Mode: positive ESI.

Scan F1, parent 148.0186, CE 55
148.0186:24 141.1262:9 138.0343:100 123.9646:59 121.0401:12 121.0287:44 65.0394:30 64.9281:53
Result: Not annotated. RT = 1033 s

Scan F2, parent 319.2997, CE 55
304.8675:3 161.1325:2 137.1327:3 135.1172:4[C10H15+] 133.1015:3 123.1171:9[C9H15+] 121.1015:7[C9H13+] 119.0860:3 109.1016:38[C8H13+] 107.0861:7[C8H11+] 105.0703:5[C8H9+] 97.1017:4 96.0893:2 95.0861:81[C7H11+] 95.0496:2 93.0705:16[C7H9+] 91.0548:5[C7H7+] 83.0862:8[C6H11+] 82.0740:3 81.0706:100[C6H9+] 79.0550:15[C6H7+] 69.0706:12[C5H9+] 67.0550:82[C5H7+] 65.0394:3 57.0707:6[C4H9+] 55.0551:13[C4H7+]
Result: Ion formula C22H39O+; adduct and structure open. RT = 984 s

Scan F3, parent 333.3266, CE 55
333.3267:97[C22H41N2+ precursor] 318.3036:8 304.8731:6 254.2873:3 206.8532:7 179.0853:6 165.0699:3 149.1075:9[C9H13N2+] 137.1076:4[C8H13N2+] 136.1517:3 136.0996:8 135.0919:10[C8H11N2+] 123.0920:100[C7H11N2+] 122.0841:21[C7H10N2+•] 95.0861:5[C7H11+] 95.0608:3 81.0706:5[C6H9+] 79.0550:3 67.0549:3 57.0708:3 54.9850:3
Result: Ion formula C22H41N2+; adduct and structure open. RT = 966 s.
Structure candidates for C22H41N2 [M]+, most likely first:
N,N-dimethyl-1-pentadecylpyridin-1-ium-4-amine, CCCCCCCCCCCCCCC[n+]1ccc(N(C)C)cc1, p=30%
something else, p=70%

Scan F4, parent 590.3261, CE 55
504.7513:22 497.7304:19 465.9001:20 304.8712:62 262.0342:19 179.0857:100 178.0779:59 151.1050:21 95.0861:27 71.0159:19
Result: No confident match or formula. RT = 964 s

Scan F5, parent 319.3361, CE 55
304.8738:3 137.1323:3 135.1172:2 133.1014:3 123.1171:9[C9H15+] 121.1016:3 119.0860:3 109.1016:26[C8H13+] 107.0861:4[C8H11+] 105.0704:5 97.1017:4[C7H13+] 97.0654:2 96.0895:3 95.0861:85[C7H11+] 93.0705:13[C7H9+] 91.0549:5 83.0861:6[C6H11+] 82.0740:3 81.0706:100[C6H9+] 79.0550:16[C6H7+] 71.0862:3 69.0707:13[C5H9+] 67.0550:75[C5H7+] 57.0709:6[C4H9+] 55.0551:11[C4H7+]
Result: Ion formula C23H43+; adduct and structure open. RT = 989 s

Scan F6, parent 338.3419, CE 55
304.8763:11 205.0222:15 179.0856:13 178.0779:13 135.1172:9[C10H15+] 125.0959:7[C8H13O+] 121.1014:18[C9H13+] 116.9864:7 114.0917:8[C6H12NO+] 111.1172:6[C8H15+] 111.0807:11[C7H11O+] 109.1017:8[C8H13+] 107.0861:19[C8H11+] 100.0762:14[C5H10NO+] 98.9758:6 97.1018:29[C7H13+] 97.0653:17[C6H9O+] 95.0861:37[C7H11+] 93.0706:32[C7H9+] 86.0607:13[C4H8NO+] 85.1017:9[C6H13+] 84.9603:14 83.0862:72[C6H11+] 83.0497:10[C5H7O+] 81.0706:41[C6H9+] 79.0550:20[C6H7+] 72.0814:11[C4H10N+] 71.0863:25[C5H11+] 69.0707:100[C5H9+] 69.0344:6[C4H5O+] 67.0550:32[C5H7+] 57.0707:68[C4H9+] 56.9656:32 55.0551:94[C4H7+] 55.0187:8[C3H3O+] 53.0030:6[C3HO+]
Result: C22H44NO+; most likely C22H43NO as [M+H]+. No structure assigned. Class: Fatty Acyls. RT = 1003 s

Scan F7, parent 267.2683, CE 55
244.0478:4 171.7931:4 165.8837:3 123.1169:4[C9H15+] 122.0927:3 109.1018:17[C8H13+] 97.1016:10[C7H13+] 95.0861:77[C7H11+] 93.0704:5[C7H9+] 85.1019:11[C6H13+] 85.0653:5[C5H9O+] 83.0861:15[C6H11+] 81.0705:62[C6H9+] 79.0549:6[C6H7+] 71.0863:46[C5H11+] 69.0706:25[C5H9+] 67.0550:77[C5H7+] 57.0707:100[C4H9+] 55.0551:33[C4H7+] 53.0031:6
Result: Ion formula C18H35O+; adduct and structure open. RT = 965 s

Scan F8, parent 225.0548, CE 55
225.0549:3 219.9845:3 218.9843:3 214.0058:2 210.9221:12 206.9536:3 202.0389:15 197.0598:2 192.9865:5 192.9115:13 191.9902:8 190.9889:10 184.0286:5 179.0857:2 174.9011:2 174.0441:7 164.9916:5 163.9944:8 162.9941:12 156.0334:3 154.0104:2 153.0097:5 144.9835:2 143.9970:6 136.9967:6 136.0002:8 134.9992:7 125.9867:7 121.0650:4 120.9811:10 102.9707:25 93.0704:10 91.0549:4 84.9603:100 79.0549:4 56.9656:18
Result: Unassigned. RT = 1002 s

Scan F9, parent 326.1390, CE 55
251.0473:40 233.0365:89 228.0934:33 227.0856:6 215.0257:15 180.0892:17 179.0859:100[C14H11+] 178.0779:45[C14H10+•] 169.0651:10[C12H9O+] 168.0571:31[C12H8O+•] 153.0699:51[C12H9+] 152.0623:96[C12H8+•] 130.0653:13[C9H8N+] 127.8844:6 118.0656:8[C8H8N+] 114.0982:5 109.0766:8 109.0190:5 107.0867:6[C8H11+] 105.0451:6 103.0956:6 95.0860:13[C7H11+] 95.0497:54[C6H7O+] 93.0372:40 88.0763:12[C4H10NO+] 86.0972:12[C5H12N+] 81.0704:8[C6H9+] 77.0396:7[C6H5+] 75.0268:14 72.9177:7 69.0705:12[C5H9+] 57.0708:10[C4H9+] 57.0002:5 55.0552:8[C4H7+] 53.0395:13[C4H5+]
Result: Ion formula C19H20NO4+; adduct and structure open. RT = 970 s

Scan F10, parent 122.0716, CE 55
122.0717:100[C6H8N3+ precursor] 107.0733:3 107.0485:2[C5H5N3+•] 106.0659:1 105.0454:4[C6H5N2+ loss of NH3] 103.0547:2 95.0610:10[C5H7N2+ loss of HCN] 95.0497:3 94.0658:2 93.0706:1 87.9841:1 82.0533:10 81.0707:1 81.0455:19[C4H5N2+ loss of C2H3N] 80.0502:2[C5H6N+ loss of CH2N2] 72.9379:2 71.0825:1 70.9998:1 70.9805:1 70.0660:2 68.0503:3[C4H6N+ loss of C2H2N2] 55.0550:1[C4H7+ loss of C2HN3] 54.0347:8[C3H4N+ loss of C3H4N2]
Result: Ion formula C6H8N3+; adduct and structure open. RT = 986 s

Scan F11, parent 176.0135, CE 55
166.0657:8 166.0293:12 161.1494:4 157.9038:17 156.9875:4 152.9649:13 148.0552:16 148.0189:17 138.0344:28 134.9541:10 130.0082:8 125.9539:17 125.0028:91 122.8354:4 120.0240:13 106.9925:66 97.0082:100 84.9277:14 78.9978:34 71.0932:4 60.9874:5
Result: No annotation. RT = 1032 s

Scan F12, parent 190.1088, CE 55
190.1090:52[C9H12N5+ precursor] 173.0825:36[C9H9N4+ loss of NH3] 163.0980:36[C8H11N4+ loss of HCN] 150.0903:92[C7H10N4+•] 150.0662:14 149.0949:17[C8H11N3+•] 149.0826:100[C7H9N4+ loss of C2H3N] 149.0238:18 148.0871:80[C8H10N3+ loss of CH2N2] 147.0667:23[C7H7N4+ loss of C2H5N] 146.0715:19[C8H8N3+ loss of CH4N2] 136.0872:26[C7H10N3+ loss of C2H2N2] 135.0666:18[C6H7N4+ loss of C3H5N] 134.0716:20[C7H8N3+ loss of C2H4N2] 124.0874:14[C6H10N3+ loss of C3H2N2] 123.0671:16[C5H7N4+ loss of C4H5N] 122.0718:80[C6H8N3+ loss of C3H4N2] 121.0763:36[C7H9N2+ loss of C2H3N3] 121.0289:17 120.0557:18[C6H6N3+ loss of C3H6N2] 111.0797:32 110.0718:83[C5H8N3+ loss of C4H4N2] 109.0766:24[C6H9N2+ loss of C3H3N3] 108.0561:40[C5H6N3+ loss of C4H6N2] 107.0608:46[C6H7N2+ loss of C3H5N3] 105.0455:21[C6H5N2+ loss of C3H7N3] 97.0765:17[C5H9N2+ loss of C4H3N3] 95.0610:32[C5H7N2+ loss of C4H5N3] 94.0656:17[C6H8N+ loss of C3H4N4] 93.0453:26[C5H5N2+ loss of C4H7N3] 83.0611:16[C4H7N2+] 81.0454:38[C4H5N2+] 80.0501:15[C5H6N+] 68.0503:25[C4H6N+] 56.0504:19[C3H6N+] 54.0346:14[C3H4N+]
Result: Ion formula C9H12N5+; adduct and structure open. RT = 940 s

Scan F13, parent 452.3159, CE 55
256.2272:3 230.2480:8[C14H32NO+] 187.0756:5[C12H11O2+] 180.0888:7 179.0857:100[C14H11+] 178.0778:47[C14H10+•] 71.0862:2 62.0608:2 57.0707:6[C4H9+]
Result: Ion formula C29H42NO3+; adduct and structure open. RT = 984 s

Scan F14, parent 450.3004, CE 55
304.8674:2 228.2325:4[C14H30NO+] 187.0754:5[C12H11O2+] 180.0892:6 179.0859:100[C14H11+] 178.0779:65[C14H10+•] 177.0701:2 95.0860:6[C7H11+] 81.0705:4 69.0707:3 55.0551:3
Result: Ion formula C29H40NO3+; adduct and structure open. Class: Fluorenes. RT = 963 s

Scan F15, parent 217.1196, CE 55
177.1016:56[C8H11N5+•] 176.0937:31[C8H10N5+ loss of C2H3N] 175.0982:100[C9H11N4+ loss of CH2N2] 158.0711:67[C9H8N3+ loss of CH5N3] 149.0826:66[C7H9N4+ loss of C3H4N2] 148.0871:64[C8H10N3+ loss of C2H3N3] 146.0719:33[C8H8N3+ loss of C2H5N3] 138.9948:84 137.0821:34[C6H9N4+ loss of C4H4N2] 136.0873:63[C7H10N3+ loss of C3H3N3] 136.0746:44[C6H8N4+•] 135.0668:90[C6H7N4+ loss of C4H6N2] 134.0716:77[C7H8N3+ loss of C3H5N3] 133.0765:50[C8H9N2+ loss of C2H4N4] 122.0717:38[C6H8N3+ loss of C4H5N3] 111.0797:28 110.0718:65[C5H8N3+] 83.0611:38[C4H7N2+] 71.0908:28 71.0170:31 63.0735:31 59.9974:27 55.9218:28 55.0551:34[C4H7+]
Result: Ion formula C10H13N6+; adduct and structure open. Another ion of the same compound would help confirm this. RT = 984 s

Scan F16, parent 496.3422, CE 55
256.2272:12 212.2374:19[C14H30N+] 180.0889:6 179.0857:100[C14H11+] 178.0779:51[C14H10+•] 88.0399:10[C3H6NO2+] 71.0864:2 57.0707:7[C4H9+]
Result: Ion formula C31H46NO4+; adduct and structure open. Class: Fluorenes. RT = 983 s

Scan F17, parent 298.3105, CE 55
298.3108:87[C19H40NO+ precursor] 281.3031:10 280.3001:77 252.2694:6[C17H34N+ loss of C2H6O] 208.0144:7 123.1173:6[C9H15+] 121.1017:7[C9H13+] 116.1074:10[C6H14NO+] 109.1016:29[C8H13+] 107.0861:7[C8H11+] 102.0918:20[C5H12NO+] 97.1017:30[C7H13+] 95.0861:100[C7H11+] 93.0705:17[C7H9+] 88.0764:11[C4H10NO+] 86.0608:10[C4H8NO+] 85.1019:12[C6H13+] 84.0814:19[C5H10N+] 83.0862:46[C6H11+] 81.0706:99[C6H9+] 79.0549:20[C6H7+] 74.0608:7[C3H8NO+] 72.0451:13[C3H6NO+] 71.0863:33[C5H11+] 71.0499:19[C4H7O+] 70.0659:62[C4H8N+] 69.0707:94[C5H9+] 67.0551:76[C5H7+] 60.0452:26[C2H6NO+] 58.0660:17[C3H8N+] 58.0297:8[C2H4NO+] 57.0707:79[C4H9+] 57.0344:20[C3H5O+] 56.0504:26[C3H6N+] 55.0551:81[C4H7+] 53.0031:6
Result: Ion formula C19H40NO+; adduct and structure open. RT = 988 s

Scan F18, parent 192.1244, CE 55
192.1243:72[C9H14N5+ precursor] 175.0977:15[C9H11N4+ loss of NH3] 169.0652:31 165.1137:22[C8H13N4+ loss of HCN] 165.0702:44 152.1059:18[C7H12N4+•] 151.0982:65[C7H11N4+ loss of C2H3N] 150.1030:42[C8H12N3+ loss of CH2N2] 149.0825:31[C7H9N4+ loss of C2H5N] 148.0869:20[C8H10N3+ loss of CH4N2] 137.0825:38[C6H9N4+ loss of C3H5N] 134.0716:39[C7H8N3+ loss of C2H6N2] 133.0762:27[C8H9N2+ loss of CH5N3] 133.0651:28 124.0874:36[C6H10N3+ loss of C3H4N2] 122.0717:38[C6H8N3+ loss of C3H6N2] 112.0874:30[C5H10N3+ loss of C4H4N2] 111.0921:18[C6H11N2+ loss of C3H3N3] 111.0796:32 110.0845:15 110.0716:100[C5H8N3+ loss of C4H6N2] 109.0766:35[C6H9N2+ loss of C3H5N3] 108.0560:16[C5H6N3+ loss of C4H8N2] 107.0608:18[C6H7N2+ loss of C3H7N3] 105.0706:48 97.0765:18[C5H9N2+ loss of C4H5N3] 95.0611:16[C5H7N2+ loss of C4H7N3] 81.0454:30[C4H5N2+] 79.0549:19[C6H7+] 77.0614:21 71.0444:18 70.9902:19 70.9874:15 70.9808:18 68.0502:28[C4H6N+] 68.0363:15
Result: Ion formula C9H14N5+; adduct and structure open. RT = 951 s

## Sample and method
Sample origin: Bacteroides fragilis
Mass spectrometer: Thermo Q-Exactive HF
Method: Fmoc-derivatization-LC-HRMS
Material: microbial cells
Time: 24 h
Treatment: 13C-labelled inulin tracer
Strain: ATCC 25285
Data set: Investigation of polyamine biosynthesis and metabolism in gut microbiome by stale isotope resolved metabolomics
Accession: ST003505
